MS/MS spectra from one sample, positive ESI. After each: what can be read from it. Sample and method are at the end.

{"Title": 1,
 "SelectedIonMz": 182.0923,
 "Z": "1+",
 "data": [[109.0761,100.0,"C6H9N2+"],[182.0931,78.7,"C8H12N3O2+ (precursor)"],[136.0759,74.7],[136.0871,49.5,"C7H10N3+"],[87.0441,48.5,"C4H7O2+"],[96.0444,46.6,"C5H6NO+"],[95.0604,33.0,"C5H7N2+"],[123.0440,25.7,"C7H7O2+"],[165.0546,22.1],[123.0916,19.7,"C7H11N2+"],[119.0492,15.1],[147.0444,12.8],[138.1023,11.4,"C7H12N3+"],[86.0964,7.3,"C5H12N+"],[84.0809,7.1,"C5H10N+"],[113.9639,6.7],[72.0811,6.2,"C4H10N+"],[121.0763,5.8,"C7H9N2+"],[138.0550,5.3,"C7H8NO2+"],[110.0600,4.6,"C6H8NO+"],[136.0011,4.0],[117.9904,3.8]]}
Annotation: Likely formula C8H11N3O2 ([M+H]+, ion C8H12N3O2+). Likely class: Carboxylic acids and derivatives. tR 15 s.
Candidates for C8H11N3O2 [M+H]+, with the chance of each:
- CC1NC(C(=O)O)Cc2[nH]cnc21 (0.18)
- Cn1cnc2c1CC(C(=O)O)NC2 (0.08)
- CC1(C(=O)O)Cc2nc[nH]c2CN1 (0.03)
- other (0.71)

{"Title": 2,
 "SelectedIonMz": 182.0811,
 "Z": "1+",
 "data": [[136.0757,100.0,"C8H10NO+"],[109.0761,58.0],[96.0444,49.8,"C5H6NO+"],[87.0441,49.6,"C4H7O2+"],[182.0807,45.2,"C9H12NO3+ (precursor)"],[123.0440,39.0,"C7H7O2+"],[165.0547,38.8,"C9H9O3+"],[136.0869,34.5],[119.0492,22.2,"C8H7O+"],[95.0604,19.5],[147.0441,19.0,"C9H7O2+"],[113.9637,17.7],[128.0192,9.6],[131.9743,8.1],[91.0542,7.7,"C7H7+"],[138.1024,6.5],[84.0809,5.0,"C5H10N+"],[138.0550,4.0,"C7H8NO2+"],[159.0134,3.9],[95.0493,3.5],[159.9690,3.5],[137.0792,3.2]]}
Annotation: Composition C9H12NO3+; not identified further. tR 17 s.
Candidates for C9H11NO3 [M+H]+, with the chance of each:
- 4-(4-oxo-1-pyridinyl)butanoic acid, O=C(O)CCCn1ccc(=O)cc1 (0.06)
- 4-(2-oxo-1-pyridinyl)butanoic acid, O=C(O)CCCn1ccccc1=O (0.04)
- O=C([O-])CCC[n+]1cccc(O)c1 (in silico) (0.04)
- other (0.86)

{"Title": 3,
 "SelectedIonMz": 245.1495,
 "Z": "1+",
 "data": [[245.1495,100.0,"C11H21N2O4+ (precursor)"],[70.0655,14.9,"C4H8N+"],[113.0346,10.6,"C4H5N2O2+"],[112.0506,9.3],[100.0757,8.9,"C5H10NO+"],[86.0965,8.7,"C5H12N+"],[84.0809,6.5,"C5H10N+"],[60.0813,5.8,"C3H10N+"],[116.0706,4.9,"C5H10NO2+"],[72.0811,4.6,"C4H10N+"],[140.0708,4.4,"C7H10NO2+"],[158.0813,3.5,"C7H12NO3+"],[58.0656,3.3,"C3H8N+"],[186.1011,3.2],[133.0607,2.9,"C4H9N2O3+"],[114.0553,2.7],[129.1022,2.3,"C6H13N2O+"],[84.0445,2.3,"C4H6NO+"],[230.0901,2.3],[132.0766,2.3],[114.0666,2.3],[130.0863,2.3,"C6H12NO2+"]]}
Annotation: Composition C11H21N2O4+; not identified further. Likely class: Carboxylic acids and derivatives. tR 19 s.

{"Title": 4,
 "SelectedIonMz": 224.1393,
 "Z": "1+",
 "data": [[224.1390,100.0,"C11H18N3O2+ (precursor)"],[178.1339,75.3,"C10H16N3+"],[151.1231,63.9,"C9H15N2+"],[95.0604,34.2,"C5H7N2+"],[84.0809,29.3,"C5H10N+"],[74.0603,22.5,"C3H8NO+"],[86.0965,21.1,"C5H12N+"],[87.0441,18.9,"C4H7O2+"],[206.1018,12.2],[138.0551,12.0,"C7H8NO2+"],[180.1497,11.0,"C10H18N3+"],[72.0810,10.6,"C4H10N+"],[129.1023,9.7,"C6H13N2O+"],[130.0862,9.2,"C6H12NO2+"],[70.0655,8.6,"C4H8N+"],[139.0867,8.1,"C7H11N2O+"],[188.0923,8.0],[147.1128,7.4,"C6H15N2O2+"],[122.0271,7.1],[178.0863,6.9,"C10H12NO2+"],[206.0818,6.8],[86.0601,6.5,"C4H8NO+"]]}
Annotation: Likely formula C11H17N3O2 ([M+H]+, ion C11H18N3O2+). tR 20 s.
Candidates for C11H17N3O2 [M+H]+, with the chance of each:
- CC(C)CC1NC(C(=O)O)Cc2[nH]cnc21 (0.35)
- 2-(cyclopentylamino)-3-(1H-imidazol-5-yl)propanoic acid, O=C(O)C(Cc1cnc[nH]1)NC1CCCC1 (0.03)
- CCCCC1NC(C(=O)O)Cc2[nH]cnc21 (in silico) (0.03)
- other (0.59)

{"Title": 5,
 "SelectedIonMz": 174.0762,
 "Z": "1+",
 "data": [[128.0706,100.0,"C6H10NO2+"],[174.0762,24.3,"C7H12NO4+ (precursor)"],[82.0653,15.0,"C5H8N+"],[128.1070,13.5],[70.0654,10.7,"C4H8N+"],[72.0811,8.8,"C4H10N+"],[114.0550,7.3,"C5H8NO2+"],[116.0706,7.2,"C5H10NO2+"],[60.0561,5.6],[86.0965,5.0,"C5H12N+"],[156.0656,3.8],[156.1020,3.5],[129.1021,3.4],[129.0741,3.3],[110.0965,3.0],[84.0809,3.0],[55.0547,2.4],[100.0757,2.2],[86.0602,2.1],[130.0975,2.1],[118.0862,2.0],[158.0925,2.0]]}
Annotation: Composition C7H12NO4+; not identified further. Likely class: Carboxylic acids and derivatives. tR 20 s.

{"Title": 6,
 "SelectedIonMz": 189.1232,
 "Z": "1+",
 "data": [[72.0811,100.0,"C4H10N+"],[144.1020,90.9,"C7H14NO2+"],[118.0863,60.4,"C5H12NO2+"],[130.0499,55.5,"C5H8NO3+"],[84.0809,27.9,"C5H10N+"],[86.0965,26.5,"C5H12N+"],[126.0914,25.3,"C7H12NO+"],[130.0863,24.2,"C6H12NO2+"],[143.1179,23.1,"C7H15N2O+"],[84.0445,21.0,"C4H6NO+"],[128.0706,14.7,"C6H10NO2+"],[98.0965,14.2,"C6H12N+"],[114.0914,13.8,"C6H12NO+"],[189.1229,12.1,"C8H17N2O3+ (precursor)"],[102.0550,11.2,"C4H8NO2+"],[112.0757,10.2,"C6H10NO+"],[142.0864,9.8,"C7H12NO2+"],[70.0654,9.1,"C4H8N+"],[86.0601,8.3,"C4H8NO+"],[129.1022,8.0,"C6H13N2O+"],[87.0442,7.6,"C4H7O2+"],[100.0758,7.5,"C5H10NO+"]]}
Annotation: Likely formula C8H16N2O3 ([M+H]+, ion C8H17N2O3+). Likely class: Carboxylic acids and derivatives. tR 21 s.
Candidates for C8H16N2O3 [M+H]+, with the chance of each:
- Ala-Val, CC(N)C(=O)NC(C(=O)O)C(C)C (0.15)
- 2-(3-aminopropanoylamino)-3-methylbutanoic acid, CC(C)C(NC(=O)CCN)C(=O)O (0.04)
- other (0.81)

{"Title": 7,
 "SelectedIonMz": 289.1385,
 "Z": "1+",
 "data": [[289.1390,100.0,"C12H21N2O6+ (precursor)"],[271.1284,25.9,"C12H19N2O5+"],[70.0655,21.5,"C4H8N+"],[217.0974,17.1,"C12H13N2O2+"],[175.0867,15.5,"C10H11N2O+"],[84.0809,14.2,"C5H10N+"],[86.0965,13.2,"C5H12N+"],[72.0811,11.0,"C4H10N+"],[175.1192,10.8],[254.1019,10.5,"C12H16NO5+"],[235.1077,10.5,"C12H15N2O3+"],[253.1176,10.1,"C12H17N2O4+"],[189.1025,9.1,"C11H13N2O+"],[116.0706,9.0,"C5H10NO2+"],[114.0662,8.7],[272.1098,8.0],[198.0760,7.3,"C9H12NO4+"],[236.0918,7.0,"C12H14NO4+"],[163.0866,6.4,"C9H11N2O+"],[126.0551,5.7,"C6H8NO2+"],[211.1076,5.4,"C10H15N2O3+"],[181.0970,5.3,"C9H13N2O2+"]]}
Annotation: Likely formula C12H20N2O6 ([M+H]+, ion C12H21N2O6+). Likely class: Diazines. tR 21 s.
Candidates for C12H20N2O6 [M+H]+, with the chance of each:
- 4-[6-(2,3,4-trihydroxybutyl)pyrazin-2-yl]butane-1,2,3-triol, OCC(O)C(O)Cc1cncc(CC(O)C(O)CO)n1 (0.09)
- 4-[5-(2,3,4-trihydroxybutyl)pyrazin-2-yl]butane-1,2,3-triol, OCC(O)C(O)Cc1cnc(CC(O)C(O)CO)cn1 (in silico) (0.08)
- 1-[5-(3,4-dihydroxybutyl)pyrazin-2-yl]butane-1,2,3,4-tetrol, OCC(O)CCc1cnc(C(O)C(O)C(O)CO)cn1 (0.04)
- other (0.79)

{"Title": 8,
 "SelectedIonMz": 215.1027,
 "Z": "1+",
 "data": [[70.0655,100.0,"C4H8N+"],[215.1035,63.5,"C9H15N2O4+ (precursor)"],[179.0816,44.2,"C9H11N2O2+"],[197.0920,38.9,"C9H13N2O3+"],[72.0811,30.9,"C4H10N+"],[161.0710,20.5,"C9H9N2O+"],[137.0710,20.3,"C7H9N2O+"],[133.0761,16.4,"C8H9N2+"],[84.0810,13.3,"C5H10N+"],[169.1334,10.3],[86.0966,9.0,"C5H12N+"],[114.0664,7.3],[116.0707,6.9,"C5H10NO2+"],[110.0713,6.9],[151.0865,6.6,"C8H11N2O+"],[152.0709,5.7,"C8H10NO2+"],[149.0712,5.5,"C8H9N2O+"],[107.0604,4.9,"C6H7N2+"],[174.9915,4.5],[198.0757,4.3,"C9H12NO4+"],[153.0663,4.0],[169.0971,3.7]]}
Annotation: Likely formula C9H14N2O4 ([M+H]+, ion C9H15N2O4+). tR 21 s.

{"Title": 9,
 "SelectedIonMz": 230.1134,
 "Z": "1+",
 "data": [[230.1140,100.0,"C9H16N3O4+ (precursor)"],[100.0757,21.5,"C5H10NO+"],[70.0654,21.5,"C4H8N+"],[184.1086,15.0,"C8H14N3O2+"],[142.0864,9.5,"C7H12NO2+"],[159.0766,9.0,"C6H11N2O3+"],[115.0867,8.2,"C5H11N2O+"],[114.0663,7.6,"C4H8N3O+"],[90.0550,5.7,"C3H8NO2+"],[98.0602,3.9,"C5H8NO+"],[141.0658,3.7,"C6H9N2O2+"],[139.0866,3.5,"C7H11N2O+"],[86.0965,3.3,"C5H12N+"],[194.0817,3.2],[212.1072,3.2],[113.0710,3.2,"C5H9N2O+"],[211.1078,3.0],[72.0811,2.8,"C4H10N+"],[84.0809,2.8,"C5H10N+"],[193.0970,2.6],[116.0707,2.4],[60.0812,2.2,"C3H10N+"]]}
Annotation: Composition C9H16N3O4+; not identified further. tR 22 s.

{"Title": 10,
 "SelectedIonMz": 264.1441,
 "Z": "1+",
 "data": [[200.1282,100.0,"C10H18NO3+"],[246.1336,71.0,"C11H20NO5+"],[228.1232,49.2,"C11H18NO4+"],[122.0713,46.9],[218.1391,28.4,"C10H20NO4+"],[86.0965,25.4,"C5H12N+"],[182.1176,18.8,"C10H16NO2+"],[131.0577,15.7],[144.0478,13.0],[88.0394,7.2,"C3H6NO2+"],[84.0809,6.4,"C5H10N+"],[132.1020,5.9,"C6H14NO2+"],[127.0866,5.4],[201.1319,5.1],[87.0316,4.7],[247.1369,4.6],[264.1422,4.5,"C11H22NO6+ (precursor)"],[164.1072,4.2,"C10H14NO+"],[98.0965,4.1,"C6H12N+"],[190.0714,3.5],[154.0500,3.5],[128.1070,3.3]]}
Annotation: Likely formula C11H21NO6 ([M+H]+, ion C11H22NO6+). Likely class: Carboxylic acids and derivatives. tR 23 s.
Candidates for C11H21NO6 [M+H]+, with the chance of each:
- CC(C)CC(NCC(=O)C(O)C(O)CO)C(=O)O (0.19)
- CC(C)CC(NCC1(O)OCC(O)C1O)C(=O)O (in silico) (0.06)
- other (0.75)

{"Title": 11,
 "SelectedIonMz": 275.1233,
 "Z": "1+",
 "data": [[112.0757,100.0,"C6H10NO+"],[70.0655,62.7,"C4H8N+"],[197.0921,17.1,"C9H13N2O3+"],[84.0809,15.6,"C5H10N+"],[86.0965,11.4,"C5H12N+"],[72.0811,10.2,"C4H10N+"],[230.1391,7.3],[130.0863,7.2,"C6H12NO2+"],[163.0392,7.2,"C9H7O3+"],[229.0703,6.9,"C10H13O6+"],[257.1132,6.8,"C11H17N2O5+"],[211.0595,6.8,"C10H11O5+"],[175.1070,6.2,"C7H15N2O3+"],[215.1031,5.7,"C9H15N2O4+"],[181.0493,5.7,"C9H9O4+"],[139.0392,5.3,"C7H7O3+"],[252.0219,5.3],[129.1021,5.2,"C6H13N2O+"],[116.0706,4.9,"C5H10NO2+"],[115.0866,4.9,"C5H11N2O+"],[157.0497,4.8,"C7H9O4+"],[193.0495,4.6,"C10H9O4+"]]}
Annotation: Likely formula C11H18N2O6 ([M+H]+, ion C11H19N2O6+). Likely class: Carboxylic acids and derivatives. tR 24 s.
Candidates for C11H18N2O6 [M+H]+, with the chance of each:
- CC(=O)NCCCC(NC(=O)CCC(=O)O)C(=O)O (in silico) (0.11)
- CC(=O)NC(CCCNC(=O)CCC(=O)O)C(=O)O (in silico) (0.06)
- other (0.83)

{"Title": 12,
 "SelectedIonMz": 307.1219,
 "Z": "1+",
 "data": [[164.0821,100.0,"C8H10N3O+"],[122.0714,45.9,"C6H8N3+"],[144.0479,38.9,"C6H10NOS+"],[84.0809,16.9,"C5H10N+"],[307.1250,13.0,"C14H19N4O2S+ (precursor)"],[130.0863,7.4,"C6H12NO2+"],[86.0965,6.9,"C5H12N+"],[70.0655,5.6,"C4H8N+"],[129.1022,5.2,"C6H13N2O+"],[173.1287,5.1],[165.0860,4.5],[72.0811,3.2],[104.0529,2.8],[110.0716,2.8],[116.0710,2.6],[147.1129,2.6],[56.0500,2.1],[84.0446,2.1],[178.1228,2.0]]}
Annotation: Likely formula C14H19N4O2S ([M]+, ion C14H19N4O2S+). tR 25 s.
Candidates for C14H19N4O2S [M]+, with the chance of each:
- CC(=O)Nc1nc(C)ncc1C[n+]1csc(CCO)c1C (in silico) (0.20)
- CC(=O)OCCc1sc[n+](Cc2cnc(C)nc2N)c1C (0.07)
- other (0.73)

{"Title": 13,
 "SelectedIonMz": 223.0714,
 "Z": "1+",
 "data": [[108.0444,100.0,"C6H6NO+"],[206.0450,44.1,"C10H8NO4+"],[178.0493,41.6,"C9H8NO3+"],[178.0719,30.2],[205.0973,26.2],[84.0809,14.3],[80.0497,11.9,"C5H6N+"],[86.0965,9.4],[72.0811,9.0],[160.0393,9.0,"C9H6NO2+"],[145.0497,7.5,"C6H9O4+"],[87.0441,6.1,"C4H7O2+"],[129.1021,5.8],[70.0655,5.5,"C4H8N+"],[136.0395,5.3,"C7H6NO2+"],[195.0766,5.0,"C9H11N2O3+"],[130.0865,4.8],[176.0717,4.3],[133.0315,4.2],[134.0603,4.0,"C8H8NO+"],[147.1128,3.8],[122.0273,3.3]]}
Annotation: Composition C10H11N2O4+; not identified further. tR 25 s.

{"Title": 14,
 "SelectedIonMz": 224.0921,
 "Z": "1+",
 "data": [[178.0863,100.0,"C10H12NO2+"],[132.0808,55.6,"C9H10N+"],[87.0441,13.0,"C4H7O2+"],[84.0809,12.6,"C5H10N+"],[224.0918,11.4,"C11H14NO4+ (precursor)"],[137.1075,10.3],[108.0446,7.5,"C6H6NO+"],[178.0514,6.4],[150.0914,6.3,"C9H12NO+"],[155.9749,5.8],[86.0965,5.5],[121.0648,5.3,"C8H9O+"],[179.0910,5.2],[207.1124,5.1],[205.0967,5.1],[162.0549,4.9,"C9H8NO2+"],[200.9722,4.8],[123.0916,4.6],[177.9564,4.3],[72.0809,4.1,"C4H10N+"],[105.0699,4.0,"C8H9+"],[70.0655,4.0,"C4H8N+"]]}
Annotation: Likely formula C11H13NO4 ([M+H]+, ion C11H14NO4+). Likely class: Carboxylic acids and derivatives. tR 30 s.

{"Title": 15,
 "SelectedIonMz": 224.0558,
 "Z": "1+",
 "data": [[108.0444,100.0,"C6H6NO+"],[120.0809,63.9],[178.0500,35.3,"C9H8NO3+"],[178.0860,20.0],[206.0452,16.6,"C10H8NO4+"],[80.0498,11.9,"C5H6N+"],[87.0442,10.9,"C4H7O2+"],[121.0843,10.4],[160.0396,9.1,"C9H6NO2+"],[155.9748,9.0],[137.1072,9.0],[123.0441,8.9,"C7H7O2+"],[132.0809,8.6],[84.0810,7.3],[206.1172,6.2],[177.9568,5.7],[200.9724,5.1],[165.0548,4.3,"C9H9O3+"],[137.0456,3.8],[70.0655,3.6],[136.0398,3.5],[86.0966,3.1]]}
Annotation: Likely formula C10H9NO5 ([M+H]+, ion C10H10NO5+). tR 35 s.
Candidates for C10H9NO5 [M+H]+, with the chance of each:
- O=Cc1ccc2n1C(CC(=O)O)C(=O)OC2 (in silico) (0.09)
- O=C1C=CC(=NC(CC(=O)O)C(=O)O)C=C1 (in silico) (0.04)
- other (0.87)

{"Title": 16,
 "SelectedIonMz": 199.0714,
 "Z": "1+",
 "data": [[182.0449,100.0,"C8H8NO4+"],[128.9508,38.2],[139.0391,24.8,"C7H7O3+"],[146.9616,24.8],[164.0344,20.7,"C8H6NO3+"],[74.0968,16.2],[135.9455,14.1],[138.0913,12.2],[84.0811,11.1,"C5H10N+"],[125.0025,11.0],[136.0395,10.8,"C7H6NO2+"],[154.0863,10.2],[158.9614,10.1],[181.0489,10.0],[153.9563,8.0],[88.9685,7.9],[182.0800,7.8],[156.1016,7.8],[70.0655,6.8,"C4H8N+"],[55.9349,6.3],[125.9612,6.1],[110.0603,5.6,"C6H8NO+"]]}
Annotation: Composition C8H11N2O4+; not identified further. tR 37 s.

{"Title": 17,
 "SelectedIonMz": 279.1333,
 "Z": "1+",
 "data": [[279.1339,100.0,"C14H19N2O4+ (precursor)"],[116.0707,66.5,"C5H10NO2+"],[136.0759,63.0,"C8H10NO+"],[70.0655,50.7,"C4H8N+"],[86.0967,47.9,"C5H12N+"],[84.0810,45.6,"C5H10N+"],[120.0810,24.3,"C8H10N+"],[150.1278,21.4,"C10H16N+"],[132.0657,18.9,"C5H10NO3+"],[72.0813,18.7,"C4H10N+"],[130.0862,16.1,"C6H12NO2+"],[261.1249,13.8,"C14H17N2O3+"],[129.1021,11.6,"C6H13N2O+"],[193.0978,11.6,"C10H13N2O2+"],[201.1235,11.4],[114.0663,10.6],[215.1395,6.2],[175.1192,5.9],[56.0500,5.2,"C3H6N+"],[110.0715,4.9],[205.9780,4.8],[234.1132,4.8,"C13H16NO3+"]]}
Annotation: Likely formula C14H18N2O4 ([M+H]+, ion C14H19N2O4+). Likely class: Carboxylic acids and derivatives. tR 38 s.
Candidates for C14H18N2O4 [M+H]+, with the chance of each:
- tyrosyl-proline, NC(Cc1ccc(O)cc1)C(=O)N1CCCC1C(=O)O (0.10)
- other (0.90)

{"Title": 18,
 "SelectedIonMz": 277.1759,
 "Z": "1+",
 "data": [[118.0863,100.0,"C5H12NO2+"],[100.0757,68.2,"C5H10NO+"],[277.1766,33.0,"C12H25N2O5+ (precursor)"],[231.1121,12.5],[86.0964,11.2],[84.0809,10.4],[259.1657,9.0,"C12H23N2O4+"],[72.0811,8.5],[132.1022,7.3],[82.0651,6.8,"C5H8N+"],[70.0654,5.9,"C4H8N+"],[185.1077,3.4],[214.1072,2.5],[88.0758,2.4,"C4H10NO+"],[132.0654,2.3],[60.0448,2.3,"C2H6NO+"],[128.0711,2.2,"C6H10NO2+"],[259.1082,2.2],[74.0602,2.1,"C3H8NO+"]]}
Annotation: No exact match. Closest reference: 2-Amino-4-ethoxy-3-hydroxybutanoic acid, CCOCC(O)C(N)C(=O)O ([M+H]+ 164.0917), shifted by +113.0841 (+C6H11NO). So [M+H]+ of C12H24N2O5. Treat the relationship as a lead only. tR 42 s.

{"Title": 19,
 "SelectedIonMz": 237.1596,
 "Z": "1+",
 "data": [[220.1332,100.0,"C13H18NO2+"],[237.1598,73.0,"C13H21N2O2+ (precursor)"],[72.0811,68.4,"C4H10N+"],[149.0598,41.6,"C9H9O2+"],[121.0648,16.7,"C8H9O+"],[84.0810,15.0,"C5H10N+"],[132.0475,14.7],[120.0807,14.5,"C8H10N+"],[86.0968,13.2,"C5H12N+"],[192.0880,11.1],[213.9230,10.7],[192.0666,10.6],[172.9426,10.2],[190.9538,8.5],[213.9697,8.4],[148.1124,7.5,"C10H14N+"],[195.9591,7.2],[123.0554,6.7,"C6H7N2O+"],[70.0653,6.6,"C4H8N+"],[192.1017,4.4,"C11H14NO2+"],[219.1133,4.1],[176.1435,3.9]]}
Annotation: Likely formula C13H20N2O2 ([M+H]+, ion C13H21N2O2+). tR 43 s.
Candidates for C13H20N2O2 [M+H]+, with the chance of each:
- N-(4-aminobutyl)-3-(2-hydroxyphenyl)propanamide, NCCCCNC(=O)CCc1ccccc1O (0.15)
- N-(4-aminobutyl)-3-(4-hydroxyphenyl)propanimidic acid, NCCCCNC(=O)CCc1ccc(O)cc1 (0.15)
- other (0.70)

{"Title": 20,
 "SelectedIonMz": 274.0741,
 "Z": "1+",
 "data": [[121.0649,100.0,"C8H9O+"],[126.0221,88.6,"C2H8NO3S+"],[149.0598,74.0,"C9H9O2+"],[86.0965,43.8,"C5H12N+"],[115.0866,31.4],[232.9285,22.9],[129.1024,16.1],[161.0919,16.0],[143.0813,14.8],[84.0810,12.3,"C5H10N+"],[250.9389,10.9],[72.0812,10.8,"C4H10N+"],[144.0658,10.1,"C6H10NO3+"],[132.1019,9.4],[84.9599,9.2],[107.0493,9.0,"C7H7O+"],[70.0655,9.0,"C4H8N+"],[108.0114,4.6,"C2H6NO2S+"],[157.1343,4.2],[116.0704,3.9],[110.0600,3.7],[122.0682,3.6]]}
Annotation: Likely formula C11H15NO5S ([M+H]+, ion C11H16NO5S+). Likely class: Fatty Acyls. tR 50 s.
Candidates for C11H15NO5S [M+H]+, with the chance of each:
- O=C(CCc1cccc(O)c1)NCCS(=O)(=O)O (in silico) (0.19)
- other (0.81)

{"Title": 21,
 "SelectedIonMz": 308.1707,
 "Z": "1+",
 "data": [[272.1495,100.0,"C13H22NO5+"],[86.0964,69.7,"C5H12N+"],[84.0808,60.0,"C5H10N+"],[290.1597,58.8,"C13H24NO6+"],[224.1290,39.1,"C12H18NO3+"],[130.0862,29.3,"C6H12NO2+"],[146.1178,27.5,"C7H16NO2+"],[72.0811,25.9,"C4H10N+"],[70.0655,24.1,"C4H8N+"],[137.1076,23.0],[102.0551,10.9,"C4H8NO2+"],[230.1389,10.6,"C11H20NO4+"],[129.1024,10.5],[212.1279,8.7,"C11H18NO3+"],[206.1194,7.5],[146.0598,7.4,"C9H8NO+"],[143.0560,7.3],[233.8844,6.5],[260.9258,6.3],[82.0657,5.9,"C5H8N+"],[127.0392,5.8,"C6H7O3+"],[85.0287,5.5,"C4H5O2+"]]}
Annotation: Best ion formula, uncertain: C13H26NO7+. tR 53 s.

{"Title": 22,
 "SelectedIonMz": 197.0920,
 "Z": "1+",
 "data": [[136.0758,100.0,"C8H10NO+"],[151.0869,33.5,"C8H11N2O+"],[197.0929,33.3,"C9H13N2O3+ (precursor)"],[137.0601,31.5,"C8H9O2+"],[137.0235,25.0,"C7H5O3+"],[84.0809,22.7,"C5H10N+"],[174.9853,21.2],[154.0862,18.8,"C8H12NO2+"],[153.1021,18.2,"C8H13N2O+"],[179.1181,17.7],[134.0968,8.7],[179.0823,8.3,"C9H11N2O2+"],[120.0807,8.2,"C8H10N+"],[152.0825,7.7],[152.0707,6.7,"C8H10NO2+"],[166.0861,6.2],[162.0555,6.2,"C9H8NO2+"],[72.0811,5.8,"C4H10N+"],[142.0862,5.7,"C7H12NO2+"],[180.1010,5.4],[180.0662,5.3,"C9H10NO3+"],[119.0493,5.2,"C8H7O+"]]}
Annotation: Composition C9H13N2O3+; not identified further. tR 54 s.

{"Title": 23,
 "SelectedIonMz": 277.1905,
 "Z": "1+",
 "data": [[84.0809,100.0,"C5H10N+"],[277.1898,87.3,"C16H25N2O2+ (precursor)"],[148.1125,78.8,"C10H14N+"],[206.1181,58.2,"C12H16NO2+"],[86.0965,27.0,"C5H12N+"],[70.0656,25.4,"C4H8N+"],[130.0859,24.7,"C6H12NO2+"],[231.1129,22.5],[114.0659,12.0],[218.1061,10.0],[72.0810,9.3,"C4H10N+"],[149.0599,8.9,"C9H9O2+"],[118.0860,8.2,"C5H12NO2+"],[208.9881,7.9],[86.0603,7.8,"C4H8NO+"],[259.1093,7.8],[260.1495,7.7],[162.8317,7.3],[107.0493,7.2,"C7H7O+"],[123.0443,7.1,"C7H7O2+"],[120.0815,6.6,"C8H10N+"],[154.1243,6.2]]}
Annotation: Composition C16H25N2O2+; not identified further. tR 55 s.

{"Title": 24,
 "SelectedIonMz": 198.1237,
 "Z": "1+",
 "data": [[198.1245,100.0,"C9H16N3O2+ (precursor)"],[74.0716,35.4],[128.1069,25.1,"C7H14NO+"],[174.9846,23.6],[142.0865,22.1,"C7H12NO2+"],[57.0452,18.3,"C2H5N2+"],[136.0757,18.2,"C8H10NO+"],[138.0913,15.5,"C8H12NO+"],[152.1184,15.4,"C8H14N3+"],[112.0506,14.5,"C4H6N3O+"],[125.0026,14.4],[86.0965,14.4,"C5H12N+"],[72.0811,13.1,"C4H10N+"],[84.0807,12.9,"C5H10N+"],[125.0596,12.7,"C7H9O2+"],[153.1385,10.5],[180.0652,6.6],[74.0967,6.5,"C4H12N+"],[124.0391,6.5,"C6H6NO2+"],[126.9554,6.4],[144.9663,5.8],[124.0757,5.5,"C7H10NO+"]]}
Annotation: Composition C9H16N3O2+; not identified further. tR 56 s.

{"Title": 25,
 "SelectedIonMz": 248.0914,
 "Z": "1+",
 "data": [[202.0863,100.0,"C12H12NO2+"],[123.0441,21.8,"C7H7O2+"],[86.0966,17.4],[165.0548,17.3,"C9H9O3+"],[192.9106,11.8],[84.0812,11.0,"C5H10N+"],[147.0441,10.7,"C9H7O2+"],[70.0654,10.3,"C4H8N+"],[84.9599,7.0],[120.0810,6.4,"C8H10N+"],[224.9270,6.3],[248.0931,5.5,"C13H14NO4+ (precursor)"],[72.0812,5.3],[114.0664,4.0],[203.0901,3.7],[119.0495,3.7]]}
Annotation: Likely formula C13H13NO4 ([M+H]+, ion C13H14NO4+). tR 66 s.
Candidates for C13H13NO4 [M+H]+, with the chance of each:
- 2-(but-2-ynoylamino)-3-(4-hydroxyphenyl)propanoic acid, CC#CC(=O)NC(Cc1ccc(O)cc1)C(=O)O (0.38)
- other (0.62)
